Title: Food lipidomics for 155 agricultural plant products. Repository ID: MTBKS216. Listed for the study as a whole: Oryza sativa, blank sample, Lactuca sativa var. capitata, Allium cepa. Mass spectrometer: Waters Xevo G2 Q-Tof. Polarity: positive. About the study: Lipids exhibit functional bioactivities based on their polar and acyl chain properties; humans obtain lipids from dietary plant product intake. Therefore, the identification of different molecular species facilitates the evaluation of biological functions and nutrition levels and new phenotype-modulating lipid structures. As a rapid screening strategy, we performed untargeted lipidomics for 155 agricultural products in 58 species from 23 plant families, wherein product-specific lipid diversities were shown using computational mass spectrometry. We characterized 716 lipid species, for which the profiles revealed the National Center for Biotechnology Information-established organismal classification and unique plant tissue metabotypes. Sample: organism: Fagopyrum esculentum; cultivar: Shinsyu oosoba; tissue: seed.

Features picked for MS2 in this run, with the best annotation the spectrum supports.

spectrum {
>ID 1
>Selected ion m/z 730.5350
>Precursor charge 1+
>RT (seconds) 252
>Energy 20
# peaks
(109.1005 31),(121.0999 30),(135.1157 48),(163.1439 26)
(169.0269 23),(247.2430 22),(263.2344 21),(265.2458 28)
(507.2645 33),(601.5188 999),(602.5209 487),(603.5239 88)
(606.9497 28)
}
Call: Ion formula C40H77NO8P+; adduct and structure open. Class: Glycerophospholipids. Confidence 0.90.
Fragment ions: 601.5188: C39H69O4+

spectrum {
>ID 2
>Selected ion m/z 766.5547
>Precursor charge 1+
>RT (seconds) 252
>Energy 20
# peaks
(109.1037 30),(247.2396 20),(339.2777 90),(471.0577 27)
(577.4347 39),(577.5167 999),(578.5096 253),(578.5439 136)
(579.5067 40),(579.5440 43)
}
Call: phosphatidylglycerol (or its isomer BMP); PG 34:1; C40H77O10P; [M+NH4]+. Only the total of carbons and double bonds is known.
Fragment ions: 577.5167: C37H69O4+

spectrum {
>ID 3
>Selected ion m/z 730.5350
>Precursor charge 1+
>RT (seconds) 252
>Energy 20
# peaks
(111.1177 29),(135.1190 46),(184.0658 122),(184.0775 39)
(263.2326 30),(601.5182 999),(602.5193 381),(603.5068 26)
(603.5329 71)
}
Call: Ion formula C40H77NO8P+; adduct and structure open. Class: Glycerophospholipids. Confidence 0.90.
Fragment ions: 603.5329: C39H71O4+; 601.5182: C39H69O4+

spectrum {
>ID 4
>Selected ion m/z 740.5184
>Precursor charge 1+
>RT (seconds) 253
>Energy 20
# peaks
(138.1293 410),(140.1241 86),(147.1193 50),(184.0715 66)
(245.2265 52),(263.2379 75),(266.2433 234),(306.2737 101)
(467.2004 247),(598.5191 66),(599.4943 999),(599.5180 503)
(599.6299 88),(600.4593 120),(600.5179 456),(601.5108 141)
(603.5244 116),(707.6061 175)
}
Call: Ion formula C41H75NO8P+; adduct and structure open. Class: Glycerophospholipids. Confidence 0.97.
Fragment ions: 599.5180: C36H72O4P+; 598.5191: C39H68NO3+; 263.2379: C18H31O+; 245.2265: C18H29+

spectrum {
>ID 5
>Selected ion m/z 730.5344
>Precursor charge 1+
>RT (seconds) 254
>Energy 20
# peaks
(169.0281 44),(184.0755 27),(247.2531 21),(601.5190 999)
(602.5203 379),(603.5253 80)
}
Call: Ion formula C40H77NO8P+; adduct and structure open. Class: Glycerophospholipids. Confidence 0.90.
Fragment ions: 601.5190: C39H69O4+

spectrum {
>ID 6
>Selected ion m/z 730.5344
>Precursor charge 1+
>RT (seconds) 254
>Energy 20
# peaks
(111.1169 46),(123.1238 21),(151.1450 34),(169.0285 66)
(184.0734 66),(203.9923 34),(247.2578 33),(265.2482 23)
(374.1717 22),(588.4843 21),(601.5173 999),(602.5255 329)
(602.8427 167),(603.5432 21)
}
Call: Ion formula C40H77NO8P+; adduct and structure open. Class: Glycerophospholipids. Confidence 0.90.
Chance of each structure for C40H73O8P [M+NH4]+: CCCCCC=CCC=CCCCCCCCC(=O)OC(COC(=O)CCCCCCCC=CCCCCCCCC)COP(=O)(O)OC, p=0.30; other, p=0.70
Fragment ions: 602.5255: C35H73NO4P+; 601.5173: C39H69O4+; 184.0734: C5H15NO4P+; 111.1169: C8H15+

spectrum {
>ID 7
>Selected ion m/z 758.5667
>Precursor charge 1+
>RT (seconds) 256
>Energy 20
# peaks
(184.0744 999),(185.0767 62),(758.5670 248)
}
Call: C42H81NO8P+; most likely C42H80NO8P as [M+H]+. No structure assigned. Class: Glycerophospholipids. Confidence 0.93.
Fragment ions: 758.5670: C42H81NO8P+ (precursor); 184.0744: C5H15NO4P+

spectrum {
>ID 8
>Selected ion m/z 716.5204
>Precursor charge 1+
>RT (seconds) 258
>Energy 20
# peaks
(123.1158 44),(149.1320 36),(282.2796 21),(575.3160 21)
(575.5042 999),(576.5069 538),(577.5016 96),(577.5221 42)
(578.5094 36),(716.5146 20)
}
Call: [M+H]+ of PE 34:2, C39H74NO8P (rule-based lipid annotation). Only the total of carbons and double bonds is known.
Fragment ions: 716.5146: C39H75NO8P+ (precursor); 577.5221: C37H69O4+; 575.5042: C37H67O4+

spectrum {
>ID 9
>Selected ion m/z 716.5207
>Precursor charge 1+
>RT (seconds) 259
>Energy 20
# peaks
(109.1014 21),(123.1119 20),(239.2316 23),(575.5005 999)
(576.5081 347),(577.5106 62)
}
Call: Level 3: PE 34:2 | C39H74NO8P | [M+H]+. Sum composition; the individual chains are not resolved.
Fragment ions: 576.5081: C33H71NO4P+; 575.5005: C37H67O4+

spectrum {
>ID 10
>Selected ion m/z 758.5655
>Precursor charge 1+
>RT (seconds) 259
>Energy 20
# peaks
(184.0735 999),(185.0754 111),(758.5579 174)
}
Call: PC 34:2, C42H80NO8P, [M+H]+; phosphatidylcholine by its class-specific fragments. Only the total of carbons and double bonds is known.
Fragment ions: 184.0735: C5H15NO4P+

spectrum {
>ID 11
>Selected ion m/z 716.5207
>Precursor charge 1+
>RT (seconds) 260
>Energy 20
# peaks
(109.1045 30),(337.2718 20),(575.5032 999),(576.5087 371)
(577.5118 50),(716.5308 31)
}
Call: phosphatidylethanolamine; PE 34:2; C39H74NO8P; [M+H]+. Only the total of carbons and double bonds is known.
Fragment ions: 716.5308: C39H75NO8P+ (precursor); 575.5032: C37H67O4+

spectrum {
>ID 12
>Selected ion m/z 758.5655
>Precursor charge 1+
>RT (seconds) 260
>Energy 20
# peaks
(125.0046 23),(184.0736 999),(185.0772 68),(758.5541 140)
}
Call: C42H81NO8P+; most likely C42H80NO8P as [M+H]+. No structure assigned. Class: Glycerophospholipids. Confidence 0.94.
Fragment ions: 184.0736: C5H15NO4P+

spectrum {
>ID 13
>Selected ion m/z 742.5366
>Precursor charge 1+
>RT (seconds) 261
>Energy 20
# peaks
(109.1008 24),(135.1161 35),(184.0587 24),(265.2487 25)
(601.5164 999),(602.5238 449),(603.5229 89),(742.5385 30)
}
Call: PE 36:3, C41H76NO8P, [M+H]+; phosphatidylethanolamine by its class-specific fragments. Only the total of carbons and double bonds is known.
Fragment ions: 742.5385: C41H77NO8P+ (precursor); 602.5238: C35H73NO4P+; 601.5164: C39H69O4+

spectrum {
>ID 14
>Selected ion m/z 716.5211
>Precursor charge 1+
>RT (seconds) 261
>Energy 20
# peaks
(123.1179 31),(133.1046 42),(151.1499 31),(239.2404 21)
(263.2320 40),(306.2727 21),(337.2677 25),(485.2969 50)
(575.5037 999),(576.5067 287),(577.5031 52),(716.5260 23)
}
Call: phosphatidylethanolamine; PE 34:2; C39H74NO8P; [M+H]+.
Fragment ions: 716.5260: C39H75NO8P+ (precursor); 575.5037: C37H67O4+

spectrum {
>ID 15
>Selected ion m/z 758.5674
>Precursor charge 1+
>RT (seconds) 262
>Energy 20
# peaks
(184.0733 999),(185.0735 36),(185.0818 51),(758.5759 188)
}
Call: PC 34:2, C42H80NO8P, [M+H]+; phosphatidylcholine by its class-specific fragments.
Fragment ions: 758.5759: C42H81NO8P+ (precursor); 185.0818: C9H13O4+; 184.0733: C5H15NO4P+

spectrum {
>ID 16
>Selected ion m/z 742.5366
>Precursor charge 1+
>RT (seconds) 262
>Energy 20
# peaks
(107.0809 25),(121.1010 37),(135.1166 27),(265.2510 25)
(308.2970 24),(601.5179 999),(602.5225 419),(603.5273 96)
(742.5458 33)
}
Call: Fragments are those of a phosphatidylethanolamine. Mass fits PE 36:3, C41H76NO8P, as [M+H]+. Sum composition; the individual chains are not resolved.
Fragment ions: 742.5458: C41H77NO8P+ (precursor); 601.5179: C39H69O4+

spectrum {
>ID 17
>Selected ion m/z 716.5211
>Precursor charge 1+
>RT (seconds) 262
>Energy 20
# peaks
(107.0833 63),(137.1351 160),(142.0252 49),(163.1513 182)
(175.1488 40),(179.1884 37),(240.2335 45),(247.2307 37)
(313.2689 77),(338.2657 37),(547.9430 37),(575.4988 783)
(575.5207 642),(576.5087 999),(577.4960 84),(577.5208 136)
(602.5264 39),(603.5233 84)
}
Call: [M+H]+ of PE 34:2, C39H74NO8P (rule-based lipid annotation). Sum composition; the individual chains are not resolved.
Fragment ions: 577.5208: C37H69O4+; 577.4960: C33H70O5P+; 576.5087: C33H71NO4P+; 240.2335: C15H30NO+; 175.1488: C13H19+

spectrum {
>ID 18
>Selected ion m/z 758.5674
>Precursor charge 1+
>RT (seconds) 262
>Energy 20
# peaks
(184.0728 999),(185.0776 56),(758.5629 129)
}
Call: Level 3: PC 34:2 | C42H80NO8P | [M+H]+. Sum composition; the individual chains are not resolved.
Fragment ions: 758.5629: C42H81NO8P+ (precursor); 184.0728: C5H15NO4P+

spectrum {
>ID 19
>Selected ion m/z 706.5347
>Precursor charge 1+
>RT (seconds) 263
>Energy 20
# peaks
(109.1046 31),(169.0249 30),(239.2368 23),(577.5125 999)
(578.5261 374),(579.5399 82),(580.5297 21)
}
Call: Ion formula C38H77NO8P+; adduct and structure open. Class: Glycerophospholipids. Confidence 0.98.
Fragment ions: 578.5261: C33H73NO4P+

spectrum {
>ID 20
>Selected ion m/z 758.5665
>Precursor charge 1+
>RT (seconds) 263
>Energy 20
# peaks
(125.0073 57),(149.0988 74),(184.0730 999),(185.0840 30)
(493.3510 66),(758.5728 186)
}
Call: [M+H]+ of PC 34:2, C42H80NO8P (rule-based lipid annotation). Sum composition; the individual chains are not resolved.
Fragment ions: 758.5728: C42H81NO8P+ (precursor); 184.0730: C5H15NO4P+

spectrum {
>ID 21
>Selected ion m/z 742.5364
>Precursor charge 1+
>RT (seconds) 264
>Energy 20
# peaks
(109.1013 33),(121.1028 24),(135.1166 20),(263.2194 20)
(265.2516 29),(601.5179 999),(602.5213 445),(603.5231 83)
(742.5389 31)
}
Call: [M+H]+ of PE 36:3, C41H76NO8P (rule-based lipid annotation).
Fragment ions: 742.5389: C41H77NO8P+ (precursor); 601.5179: C39H69O4+

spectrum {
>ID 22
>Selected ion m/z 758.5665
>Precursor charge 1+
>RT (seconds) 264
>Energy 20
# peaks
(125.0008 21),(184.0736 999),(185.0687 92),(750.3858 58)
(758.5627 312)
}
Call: phosphatidylcholine; PC 34:2; C42H80NO8P; [M+H]+. Sum composition; the individual chains are not resolved.
Fragment ions: 758.5627: C42H81NO8P+ (precursor); 184.0736: C5H15NO4P+

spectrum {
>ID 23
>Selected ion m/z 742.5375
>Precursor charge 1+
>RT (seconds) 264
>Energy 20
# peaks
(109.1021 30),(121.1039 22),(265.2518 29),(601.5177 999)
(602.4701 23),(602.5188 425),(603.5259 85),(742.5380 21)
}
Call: PE 36:3, C41H76NO8P, [M+H]+; phosphatidylethanolamine by its class-specific fragments.
Fragment ions: 742.5380: C41H77NO8P+ (precursor); 601.5177: C39H69O4+

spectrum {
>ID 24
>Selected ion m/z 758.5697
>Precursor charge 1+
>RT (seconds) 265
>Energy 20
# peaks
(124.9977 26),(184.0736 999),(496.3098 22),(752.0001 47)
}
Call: Level 3: PC 34:2 | C42H80NO8P | [M+H]+.
Fragment ions: 184.0736: C5H15NO4P+

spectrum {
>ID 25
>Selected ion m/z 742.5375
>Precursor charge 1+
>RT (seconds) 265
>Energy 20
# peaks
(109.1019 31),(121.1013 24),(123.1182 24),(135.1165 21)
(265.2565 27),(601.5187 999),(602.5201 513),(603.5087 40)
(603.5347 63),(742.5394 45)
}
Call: PE 36:3, C41H76NO8P, [M+H]+; phosphatidylethanolamine by its class-specific fragments. Only the total of carbons and double bonds is known.
Fragment ions: 742.5394: C41H77NO8P+ (precursor); 603.5347: C39H71O4+; 601.5187: C39H69O4+

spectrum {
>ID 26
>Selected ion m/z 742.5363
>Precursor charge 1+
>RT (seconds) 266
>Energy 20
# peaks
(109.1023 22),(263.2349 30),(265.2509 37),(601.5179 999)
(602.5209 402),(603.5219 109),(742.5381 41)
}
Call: Lipid: PE 36:3 (C41H76NO8P, [M+H]+). Only the total of carbons and double bonds is known.
Fragment ions: 742.5381: C41H77NO8P+ (precursor); 601.5179: C39H69O4+

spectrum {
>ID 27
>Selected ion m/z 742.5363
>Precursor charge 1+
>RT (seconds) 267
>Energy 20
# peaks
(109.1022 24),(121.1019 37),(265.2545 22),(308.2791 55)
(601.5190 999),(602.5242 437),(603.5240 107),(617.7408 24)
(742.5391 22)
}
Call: phosphatidylethanolamine; PE 36:3; C41H76NO8P; [M+H]+. Sum composition; the individual chains are not resolved.
Fragment ions: 742.5391: C41H77NO8P+ (precursor); 601.5190: C39H69O4+

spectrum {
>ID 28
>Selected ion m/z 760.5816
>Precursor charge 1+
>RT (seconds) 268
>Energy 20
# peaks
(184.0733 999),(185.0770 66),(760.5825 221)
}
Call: C42H83NO8P+; most likely C42H82NO8P as [M+H]+. No structure assigned. Confidence 0.96.
Fragment ions: 760.5825: C42H83NO8P+ (precursor); 184.0733: C5H15NO4P+

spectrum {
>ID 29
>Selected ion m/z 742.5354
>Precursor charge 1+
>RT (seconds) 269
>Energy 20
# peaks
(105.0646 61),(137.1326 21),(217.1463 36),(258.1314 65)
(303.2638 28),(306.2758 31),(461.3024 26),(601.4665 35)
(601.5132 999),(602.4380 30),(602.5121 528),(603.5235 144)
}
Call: C41H77NO8P+; most likely C41H76NO8P as [M+H]+. No structure assigned. Confidence 0.96.
Fragment ions: 602.5121: C38H68NO4+
